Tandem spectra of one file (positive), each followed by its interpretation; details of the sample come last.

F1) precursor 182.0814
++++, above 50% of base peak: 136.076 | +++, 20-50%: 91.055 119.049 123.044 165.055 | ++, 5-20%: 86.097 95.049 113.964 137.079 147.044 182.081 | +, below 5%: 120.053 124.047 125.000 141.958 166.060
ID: Composition C9H12NO3+; not identified further. Observed at 28 s.
Fragment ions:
91.055 = C7H7+ (loss of C2H5NO3)
95.049 = C6H7O+ (loss of C3H5NO2)
119.049 = C8H7O+ (loss of CH5NO2)
123.044 = C7H7O2+ (loss of C2H5NO)
136.076 = C8H10NO+ (loss of CH2O2)
147.044 = C9H7O2+ (loss of H2O + NH3)
165.055 = C9H9O3+ (loss of NH3)
182.081 = C9H12NO3+ precursor

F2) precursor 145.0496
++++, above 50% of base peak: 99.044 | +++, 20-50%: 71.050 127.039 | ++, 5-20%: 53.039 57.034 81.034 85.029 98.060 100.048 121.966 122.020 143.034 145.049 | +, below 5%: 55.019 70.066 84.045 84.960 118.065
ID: Composition C6H9O4+; not identified further. Observed at 67 s.
Fragment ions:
53.039 = C4H5+ (loss of C2H4O4)
57.034 = C3H5O+ (loss of C3H4O3)
71.050 = C4H7O+ (loss of C2H2O3)
81.034 = C5H5O+ (loss of CH2O2 + H2O)
85.029 = C4H5O2+ (loss of C2H4O2)
99.044 = C5H7O2+ (loss of CH2O2)
127.039 = C6H7O3+ (loss of H2O)
145.049 = C6H9O4+ precursor

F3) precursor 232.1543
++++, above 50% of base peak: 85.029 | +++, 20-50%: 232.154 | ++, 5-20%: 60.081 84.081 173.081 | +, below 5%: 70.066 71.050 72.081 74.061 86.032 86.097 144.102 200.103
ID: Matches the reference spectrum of CAR 4:0: C11H21NO4, ion [M+H]+. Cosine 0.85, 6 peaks. Observed at 38 s.
Fragment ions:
60.081 = C3H10N+
71.050 = C4H7O+
85.029 = C4H5O2+
144.102 = C7H14NO2+ (loss of C4H8O2)
173.081 = C8H13O4+ (loss of C3H9N)
232.154 = C11H22NO4+ precursor

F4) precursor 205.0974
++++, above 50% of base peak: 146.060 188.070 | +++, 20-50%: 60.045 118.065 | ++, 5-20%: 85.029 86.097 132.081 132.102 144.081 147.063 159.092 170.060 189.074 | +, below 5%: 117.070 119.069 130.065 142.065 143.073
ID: [M+H]+, C11H12N2O2, NC(Cc1c[nH]c2ccccc12)C(=O)O, Tryptophan [level 2] Stereochemistry is not determined. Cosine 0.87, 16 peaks. Observed at 50 s.
Fragment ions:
117.070 = C9H9+ (loss of C2H4N2O2)
118.065 = C8H8N+ (loss of C3H5NO2)
130.065 = C9H8N+ indolylmethyl (quinolinium)
132.081 = C9H10N+ (loss of C2H3NO2)
142.065 = C10H8N+ (loss of CH5NO2)
144.081 = C10H10N+ (loss of CH3NO2)
146.060 = C9H8NO+ (loss of C2H5NO)
159.092 = C10H11N2+ tryptophan immonium
170.060 = C11H8NO+ (loss of H2O + NH3)
188.070 = C11H10NO2+ (loss of NH3)

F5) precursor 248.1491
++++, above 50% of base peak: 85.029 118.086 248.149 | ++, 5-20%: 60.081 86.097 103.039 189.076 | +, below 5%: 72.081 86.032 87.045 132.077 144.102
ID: Lipid: CAR 4:0;O (C11H21NO5, [M+H]+). Observed at 25 s.
Fragment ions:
60.081 = C3H10N+
85.029 = C4H5O2+
86.097 = C5H12N+
103.039 = C4H7O3+
118.086 = C5H12NO2+
189.076 = C8H13O5+ (loss of C3H9N)
248.149 = C11H22NO5+ precursor

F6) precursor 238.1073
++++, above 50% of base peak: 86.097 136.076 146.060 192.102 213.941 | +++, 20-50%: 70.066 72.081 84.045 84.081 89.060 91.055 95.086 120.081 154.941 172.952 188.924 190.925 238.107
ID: Ion C12H16NO4+, likely [M+H]+ of C12H15NO4; structure open. Likely class: Carboxylic acids and derivatives. Observed at 31 s.
Chance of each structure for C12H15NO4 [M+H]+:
3-(4-hydroxyphenyl)-2-(propanoylamino)propanoic acid, CCC(=O)NC(Cc1ccc(O)cc1)C(=O)O, p=0.18
not listed, p=0.82
Fragment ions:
70.066 = C4H8N+
72.081 = C4H10N+
84.045 = C4H6NO+
84.081 = C5H10N+
86.097 = C5H12N+
89.060 = C4H9O2+
91.055 = C7H7+
95.086 = C7H11+
120.081 = C8H10N+
136.076 = C8H10NO+
146.060 = C9H8NO+ (loss of C3H8O3)
192.102 = C11H14NO2+ (loss of CH2O2)
238.107 = C12H16NO4+ precursor

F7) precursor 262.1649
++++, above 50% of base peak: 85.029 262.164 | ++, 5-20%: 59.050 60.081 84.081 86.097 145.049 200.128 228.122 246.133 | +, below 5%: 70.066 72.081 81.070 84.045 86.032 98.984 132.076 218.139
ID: Level 3: CAR 5:0;O | C12H23NO5 | [M+H]+. Only the carbons, unsaturation and extra oxygens of the chain are known. Observed at 31 s.
Fragment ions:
59.050 = C3H7O+
60.081 = C3H10N+
70.066 = C4H8N+
84.081 = C5H10N+
85.029 = C4H5O2+
86.097 = C5H12N+
145.049 = C6H9O4+
200.128 = C10H18NO3+ (loss of C2H6O2)
246.133 = C11H20NO5+ (loss of CH4)
262.164 = C12H24NO5+ precursor

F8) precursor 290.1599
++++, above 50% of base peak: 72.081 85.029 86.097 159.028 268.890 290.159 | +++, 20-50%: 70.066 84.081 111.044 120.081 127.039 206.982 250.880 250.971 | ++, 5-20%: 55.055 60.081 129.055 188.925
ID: [M+H]+ of CAR 6:1;O2, C13H23NO6 (rule-based lipid annotation). Observed at 43 s.
Fragment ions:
55.055 = C4H7+
60.081 = C3H10N+
70.066 = C4H8N+
72.081 = C4H10N+
84.081 = C5H10N+
85.029 = C4H5O2+
86.097 = C5H12N+
111.044 = C6H7O2+
120.081 = C8H10N+
127.039 = C6H7O3+
129.055 = C6H9O3+
290.159 = C13H24NO6+ precursor

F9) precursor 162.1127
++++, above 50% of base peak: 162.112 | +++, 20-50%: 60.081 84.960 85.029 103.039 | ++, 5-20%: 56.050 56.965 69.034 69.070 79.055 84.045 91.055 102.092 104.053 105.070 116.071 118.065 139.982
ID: Composition C7H16NO3+; not identified further. Observed at 37 s.
Fragment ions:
56.050 = C3H6N+
60.081 = C3H10N+
69.034 = C4H5O+ (loss of C3H11NO2)
69.070 = C5H9+ (loss of C2H7NO3)
79.055 = C6H7+ (loss of CH9NO3)
84.045 = C4H6NO+ (loss of C3H10O2)
85.029 = C4H5O2+ (loss of C3H11NO)
91.055 = C7H7+ (loss of H9NO3)
102.092 = C5H12NO+ (loss of C2H4O2)
103.039 = C4H7O3+ (loss of C3H9N)
116.071 = C5H10NO2+ (loss of C2H6O)
162.112 = C7H16NO3+ precursor

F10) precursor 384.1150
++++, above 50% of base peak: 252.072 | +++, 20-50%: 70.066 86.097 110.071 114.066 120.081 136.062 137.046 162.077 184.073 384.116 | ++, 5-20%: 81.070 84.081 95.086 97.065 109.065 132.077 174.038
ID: C14H17N5O8, seen as [M+H]+; assigned to S-N6-succinyladenosine, O=C(O)CC(Nc1ncnc2c1ncn2C1OC(CO)C(O)C1O)C(=O)O. Observed at 36 s.
Chance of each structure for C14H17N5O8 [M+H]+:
S-N6-succinyladenosine, O=C(O)CC(Nc1ncnc2c1ncn2C1OC(CO)C(O)C1O)C(=O)O, p=0.91
not listed, p=0.09
Fragment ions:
70.066 = C4H8N+
81.070 = C6H9+
84.081 = C5H10N+
86.097 = C5H12N+
95.086 = C7H11+
97.065 = C6H9O+
109.065 = C7H9O+
110.071 = C5H8N3+
114.066 = C4H8N3O+
120.081 = C8H10N+
132.077 = C4H10N3O2+
136.062 = C5H6N5+ protonated adenine
162.077 = C7H8N5+
174.038 = C4H6N4O4+•
184.073 = C9H12O4+•
384.116 = C14H18N5O8+ precursor

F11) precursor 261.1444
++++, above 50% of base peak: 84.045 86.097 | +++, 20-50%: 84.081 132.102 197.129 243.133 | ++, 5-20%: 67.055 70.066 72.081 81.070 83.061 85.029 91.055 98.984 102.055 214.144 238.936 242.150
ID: Ion C11H21N2O5+, likely [M+H]+ of C11H20N2O5; structure open. Likely class: Carboxylic acids and derivatives. Observed at 45 s.
Chance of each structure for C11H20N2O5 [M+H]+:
Glu-Leu, CC(C)CC(NC(=O)C(N)CCC(=O)O)C(=O)O, p=0.18
glutamylisoleucine, CCC(C)C(NC(=O)C(N)CCC(=O)O)C(=O)O, p=0.10
not listed, p=0.72
Fragment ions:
67.055 = C5H7+
70.066 = C4H8N+
72.081 = C4H10N+
81.070 = C6H9+
83.061 = C4H7N2+
84.045 = C4H6NO+
84.081 = C5H10N+
85.029 = C4H5O2+
86.097 = C5H12N+
91.055 = C7H7+
102.055 = C4H8NO2+
132.102 = C6H14NO2+
197.129 = C10H17N2O2+ (loss of CH2O2 + H2O)

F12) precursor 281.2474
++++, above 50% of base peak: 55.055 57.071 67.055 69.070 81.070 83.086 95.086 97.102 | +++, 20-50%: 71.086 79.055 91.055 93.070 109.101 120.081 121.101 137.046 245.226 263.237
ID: Unassigned. Observed at 62 s.

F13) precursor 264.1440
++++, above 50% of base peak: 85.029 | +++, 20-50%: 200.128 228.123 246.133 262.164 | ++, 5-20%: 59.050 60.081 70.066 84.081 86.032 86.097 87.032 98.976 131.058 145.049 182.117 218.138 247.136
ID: Level 3: CAR 4:0;O2 | C11H21NO6 | [M+H]+. Observed at 31 s.
Fragment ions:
59.050 = C3H7O+
60.081 = C3H10N+
70.066 = C4H8N+
84.081 = C5H10N+
85.029 = C4H5O2+
86.097 = C5H12N+
145.049 = C6H9O4+
182.117 = C10H16NO2+ (loss of CH6O4)
200.128 = C10H18NO3+ (loss of CH2O2 + H2O)
228.123 = C11H18NO4+ (loss of 2 H2O)
246.133 = C11H20NO5+ (loss of H2O)

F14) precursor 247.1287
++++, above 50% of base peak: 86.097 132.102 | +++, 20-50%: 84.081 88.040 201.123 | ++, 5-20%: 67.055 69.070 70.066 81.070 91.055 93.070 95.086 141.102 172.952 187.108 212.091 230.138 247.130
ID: Ion C10H19N2O5+, likely [M+H]+ of C10H18N2O5; structure open. Likely class: Carboxylic acids and derivatives. Observed at 64 s.
Chance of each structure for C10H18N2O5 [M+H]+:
Asp-Ile, CCC(C)C(NC(=O)C(N)CC(=O)O)C(=O)O, p=0.24
aspartylleucine, CC(C)CC(NC(=O)C(N)CC(=O)O)C(=O)O, p=0.12
not listed, p=0.64
Fragment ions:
67.055 = C5H7+
69.070 = C5H9+
70.066 = C4H8N+
81.070 = C6H9+
84.081 = C5H10N+
86.097 = C5H12N+
88.040 = C3H6NO2+
91.055 = C7H7+
93.070 = C7H9+
95.086 = C7H11+
132.102 = C6H14NO2+
141.102 = C7H13N2O+
187.108 = C8H15N2O3+ (loss of C2H4O2)
201.123 = C9H17N2O3+ (loss of CH2O2)
212.091 = C10H14NO4+ (loss of H2O + NH3)
247.130 = C10H19N2O5+ precursor

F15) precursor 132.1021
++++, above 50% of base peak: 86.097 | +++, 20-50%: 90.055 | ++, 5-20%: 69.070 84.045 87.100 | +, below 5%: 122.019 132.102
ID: Ion C6H14NO2+, likely [M+H]+ of C6H13NO2; structure open. Likely class: Carboxylic acids and derivatives. Observed at 46 s.
Chance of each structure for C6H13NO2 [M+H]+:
Leucine, CC(C)CC(N)C(=O)O, p=0.24
Isoleucine, CCC(C)C(N)C(=O)O, p=0.05
not listed, p=0.71
Fragment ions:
69.070 = C5H9+ (loss of CH5NO2)
84.045 = C4H6NO+ (loss of C2H8O)
86.097 = C5H12N+ (loss of CH2O2)
90.055 = C3H8NO2+ (loss of C3H6)
132.102 = C6H14NO2+ precursor

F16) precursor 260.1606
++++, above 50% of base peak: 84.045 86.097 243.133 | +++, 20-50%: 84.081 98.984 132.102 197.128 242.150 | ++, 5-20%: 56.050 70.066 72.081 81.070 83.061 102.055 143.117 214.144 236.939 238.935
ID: Ion C11H22N3O4+, likely [M+H]+ of C11H21N3O4; structure open. Likely class: Carboxylic acids and derivatives. Observed at 49 s.
Fragment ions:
56.050 = C3H6N+
70.066 = C4H8N+
72.081 = C4H10N+
81.070 = C6H9+
83.061 = C4H7N2+
84.045 = C4H6NO+
84.081 = C5H10N+
86.097 = C5H12N+
102.055 = C4H8NO2+
132.102 = C6H14NO2+
143.117 = C7H15N2O+
197.128 = C10H17N2O2+ (loss of CH5NO2)
242.150 = C11H20N3O3+ (loss of H2O)

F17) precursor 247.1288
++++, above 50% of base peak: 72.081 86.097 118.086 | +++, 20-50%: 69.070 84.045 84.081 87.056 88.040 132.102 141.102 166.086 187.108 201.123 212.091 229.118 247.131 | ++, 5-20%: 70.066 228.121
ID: Ion C10H19N2O5+, likely [M+H]+ of C10H18N2O5; structure open. Observed at 42 s.
Chance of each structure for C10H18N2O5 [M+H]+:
gamma-glutamylvaline, CC(C)C(NC(=O)CCC(N)C(=O)O)C(=O)O, p=0.25
H-glu-val-oh, CC(C)C(NC(=O)C(N)CCC(=O)O)C(=O)O, p=0.07
Asp-Ile, CCC(C)C(NC(=O)C(N)CC(=O)O)C(=O)O, p=0.05
2-amino-5-[[(1S)-1-carboxybutyl]amino]-5-oxopentanoic acid, CCCC(NC(=O)CCC(N)C(=O)O)C(=O)O, p=0.04
not listed, p=0.59
Fragment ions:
69.070 = C5H9+
70.066 = C4H8N+
72.081 = C4H10N+
84.045 = C4H6NO+
84.081 = C5H10N+
86.097 = C5H12N+
87.056 = C3H7N2O+
88.040 = C3H6NO2+
118.086 = C5H12NO2+
132.102 = C6H14NO2+
141.102 = C7H13N2O+
166.086 = C9H12NO2+ (loss of CH7NO3)
187.108 = C8H15N2O3+ (loss of C2H4O2)
201.123 = C9H17N2O3+ (loss of CH2O2)
229.118 = C10H17N2O4+ (loss of H2O)
247.131 = C10H19N2O5+ precursor

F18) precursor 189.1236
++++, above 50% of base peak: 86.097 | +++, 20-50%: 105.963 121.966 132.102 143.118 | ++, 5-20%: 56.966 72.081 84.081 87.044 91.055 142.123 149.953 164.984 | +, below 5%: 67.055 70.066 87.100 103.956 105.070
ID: Ion C8H17N2O3+, likely [M+H]+ of C8H16N2O3; structure open. Likely class: Carboxylic acids and derivatives. Observed at 43 s.
Chance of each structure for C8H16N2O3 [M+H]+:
Gly-Leu, CC(C)CC(NC(=O)CN)C(=O)O, p=0.21
Gly-Ile, CCC(C)C(NC(=O)CN)C(=O)O, p=0.16
not listed, p=0.63
Fragment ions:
67.055 = C5H7+
70.066 = C4H8N+
72.081 = C4H10N+
84.081 = C5H10N+
86.097 = C5H12N+
87.044 = C4H7O2+
91.055 = C7H7+ (loss of CH10N2O3)
132.102 = C6H14NO2+ (loss of C2H3NO)
143.118 = C7H15N2O+ (loss of CH2O2)

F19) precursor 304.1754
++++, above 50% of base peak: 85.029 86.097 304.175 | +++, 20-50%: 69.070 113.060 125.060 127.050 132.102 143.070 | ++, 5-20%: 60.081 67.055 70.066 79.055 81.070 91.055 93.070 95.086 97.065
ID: Fragments are those of a acylcarnitine. Mass fits CAR 7:1;O2, C14H25NO6, as [M+H]+. Observed at 58 s.
Fragment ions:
60.081 = C3H10N+
67.055 = C5H7+
69.070 = C5H9+
70.066 = C4H8N+
79.055 = C6H7+
81.070 = C6H9+
85.029 = C4H5O2+
86.097 = C5H12N+
91.055 = C7H7+
93.070 = C7H9+
95.086 = C7H11+
97.065 = C6H9O+
113.060 = C6H9O2+
125.060 = C7H9O2+
132.102 = C6H14NO2+
143.070 = C7H11O3+
304.175 = C14H26NO6+ precursor

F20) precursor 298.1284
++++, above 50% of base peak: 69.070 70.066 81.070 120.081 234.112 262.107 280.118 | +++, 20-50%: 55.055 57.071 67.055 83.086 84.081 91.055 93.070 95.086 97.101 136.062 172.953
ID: Tentative composition C14H20NO6+. Observed at 44 s.
Fragment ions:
55.055 = C4H7+
57.071 = C4H9+
67.055 = C5H7+
69.070 = C5H9+
70.066 = C4H8N+
81.070 = C6H9+
83.086 = C6H11+
84.081 = C5H10N+
91.055 = C7H7+
93.070 = C7H9+
95.086 = C7H11+
97.101 = C7H13+
120.081 = C8H10N+
234.112 = C13H16NO3+ (loss of CH2O2 + H2O)
262.107 = C14H16NO4+ (loss of 2 H2O)
280.118 = C14H18NO5+ (loss of H2O)

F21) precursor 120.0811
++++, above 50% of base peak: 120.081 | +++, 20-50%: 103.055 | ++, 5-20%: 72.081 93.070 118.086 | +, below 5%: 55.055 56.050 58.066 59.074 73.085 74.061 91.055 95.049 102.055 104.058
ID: Composition C8H10N+; not identified further. Observed at 29 s.
Fragment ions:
55.055 = C4H7+ (loss of C4H3N)
56.050 = C3H6N+ (loss of C5H4)
91.055 = C7H7+ (loss of CH3N)
93.070 = C7H9+ (loss of HCN)
103.055 = C8H7+ (loss of NH3)
120.081 = C8H10N+ precursor

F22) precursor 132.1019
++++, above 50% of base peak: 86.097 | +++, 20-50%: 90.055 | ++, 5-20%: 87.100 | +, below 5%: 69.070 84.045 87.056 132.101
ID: Composition C6H14NO2+; not identified further. Likely class: Carboxylic acids and derivatives. Observed at 24 s.
Fragment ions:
86.097 = C5H12N+ (loss of CH2O2)
90.055 = C3H8NO2+ (loss of C3H6)
132.101 = C6H14NO2+ precursor

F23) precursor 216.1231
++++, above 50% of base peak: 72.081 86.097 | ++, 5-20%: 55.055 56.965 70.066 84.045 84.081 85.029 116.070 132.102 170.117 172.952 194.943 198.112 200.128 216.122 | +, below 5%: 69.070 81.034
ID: Ion C10H18NO4+, likely [M+H]+ of C10H17NO4; structure open. Observed at 36 s.
Chance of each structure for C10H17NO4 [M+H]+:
4-methyl-2-(4-oxobutanoylamino)pentanoic acid, CC(C)CC(NC(=O)CCC=O)C(=O)O, p=0.11
not listed, p=0.89
Fragment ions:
55.055 = C4H7+
69.070 = C5H9+
70.066 = C4H8N+
72.081 = C4H10N+
81.034 = C5H5O+
84.045 = C4H6NO+
84.081 = C5H10N+
85.029 = C4H5O2+
86.097 = C5H12N+
116.070 = C5H10NO2+
132.102 = C6H14NO2+ (loss of C4H4O2)
170.117 = C9H16NO2+ (loss of CH2O2)
198.112 = C10H16NO3+ (loss of H2O)
216.122 = C10H18NO4+ precursor

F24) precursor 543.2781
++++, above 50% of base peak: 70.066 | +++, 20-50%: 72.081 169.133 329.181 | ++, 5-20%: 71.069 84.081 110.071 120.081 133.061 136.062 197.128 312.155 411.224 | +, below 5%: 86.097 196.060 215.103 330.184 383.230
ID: Ion C23H39N6O9+, likely [M+H]+ of C23H38N6O9; structure open. Likely class: Polypeptides. Observed at 40 s.
Chance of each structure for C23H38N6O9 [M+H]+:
CC(C)C(N)C(=O)NC(CC(=O)O)C(=O)N1CCCC1C(=O)NC(C(=O)NC(CC(N)=O)C(=O)O)C(C)C (in silico), p=0.20
not listed, p=0.80
Fragment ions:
70.066 = C4H8N+
72.081 = C4H10N+
84.081 = C5H10N+
86.097 = C5H12N+
110.071 = C5H8N3+
120.081 = C8H10N+
133.061 = C4H9N2O3+
169.133 = C9H17N2O+
312.155 = C14H22N3O5+
329.181 = C13H29O9+
411.224 = C19H31N4O6+

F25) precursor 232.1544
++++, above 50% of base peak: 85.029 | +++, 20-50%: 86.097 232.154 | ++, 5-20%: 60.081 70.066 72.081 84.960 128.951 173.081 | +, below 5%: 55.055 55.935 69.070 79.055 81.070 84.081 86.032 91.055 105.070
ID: acylcarnitine; CAR 4:0; C11H21NO4; [M+H]+. Observed at 70 s.
Fragment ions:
60.081 = C3H10N+
69.070 = C5H9+
70.066 = C4H8N+
72.081 = C4H10N+
84.081 = C5H10N+
85.029 = C4H5O2+
86.097 = C5H12N+
91.055 = C7H7+
105.070 = C8H9+
173.081 = C8H13O4+ (loss of C3H9N)
232.154 = C11H22NO4+ precursor

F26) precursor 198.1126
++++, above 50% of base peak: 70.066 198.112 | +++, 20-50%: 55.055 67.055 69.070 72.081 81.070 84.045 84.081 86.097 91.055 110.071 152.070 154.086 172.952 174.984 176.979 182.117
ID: Composition C10H16NO3+; not identified further. Observed at 31 s.
Fragment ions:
55.055 = C4H7+
67.055 = C5H7+
69.070 = C5H9+
70.066 = C4H8N+
72.081 = C4H10N+
81.070 = C6H9+
84.045 = C4H6NO+
84.081 = C5H10N+
86.097 = C5H12N+
91.055 = C7H7+
152.070 = C8H10NO2+ (loss of C2H6O)
154.086 = C8H12NO2+ (loss of C2H4O)
198.112 = C10H16NO3+ precursor

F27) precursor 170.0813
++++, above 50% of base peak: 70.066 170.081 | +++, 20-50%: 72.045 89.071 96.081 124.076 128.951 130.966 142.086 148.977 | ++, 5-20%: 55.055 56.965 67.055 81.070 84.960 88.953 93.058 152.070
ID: Composition C8H12NO3+; not identified further. Observed at 60 s.
Fragment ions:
55.055 = C4H7+
67.055 = C5H7+
70.066 = C4H8N+
72.045 = C3H6NO+ (loss of C5H6O2)
81.070 = C6H9+ (loss of C2H3NO3)
93.058 = C6H7N+•
96.081 = C6H10N+ (loss of C2H2O3)
124.076 = C7H10NO+ (loss of CH2O2)
142.086 = C7H12NO2+ (loss of CO)
152.070 = C8H10NO2+ (loss of H2O)
170.081 = C8H12NO3+ precursor

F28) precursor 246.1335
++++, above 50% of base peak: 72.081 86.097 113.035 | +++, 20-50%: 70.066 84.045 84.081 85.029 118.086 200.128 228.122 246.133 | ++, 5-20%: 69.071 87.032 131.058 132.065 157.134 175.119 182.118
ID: Lipid: CAR 4:1;O (C11H19NO5, [M+H]+). Observed at 31 s.
Fragment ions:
69.071 = C5H9+
70.066 = C4H8N+
72.081 = C4H10N+
84.045 = C4H6NO+
84.081 = C5H10N+
85.029 = C4H5O2+
86.097 = C5H12N+
118.086 = C5H12NO2+
132.065 = C5H10NO3+
182.118 = C10H16NO2+ (loss of CH2O2 + H2O)
200.128 = C10H18NO3+ (loss of CH2O2)
246.133 = C11H20NO5+ precursor

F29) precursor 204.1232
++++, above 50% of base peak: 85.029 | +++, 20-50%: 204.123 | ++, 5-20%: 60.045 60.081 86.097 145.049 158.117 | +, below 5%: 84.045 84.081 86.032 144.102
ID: [M]+, C9H18NO4, CC(=O)OC(CC(=O)O)C[N+](C)(C)C, Acetylcarnitine [level 2]. Compound class: Fatty Acyls. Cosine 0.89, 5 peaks. Observed at 28 s.
Fragment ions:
60.081 = C3H10N+ protonated trimethylamine
85.029 = C4H5O2+ acylcarnitine marker
144.102 = C7H14NO2+ (loss of C2H4O2)
145.049 = C6H9O4+ (loss of C3H9N)
204.123 = C9H18NO4+ precursor

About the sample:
Organism or sample type: Mus musculus
MS platform: Q Exactive Plus
Material: oesophagus
Method: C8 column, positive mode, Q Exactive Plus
Time: 17 days after infection
Strain: C3H/HeJ
Treatment: infected, benznidazole
Health: acute Chagas disease
Project: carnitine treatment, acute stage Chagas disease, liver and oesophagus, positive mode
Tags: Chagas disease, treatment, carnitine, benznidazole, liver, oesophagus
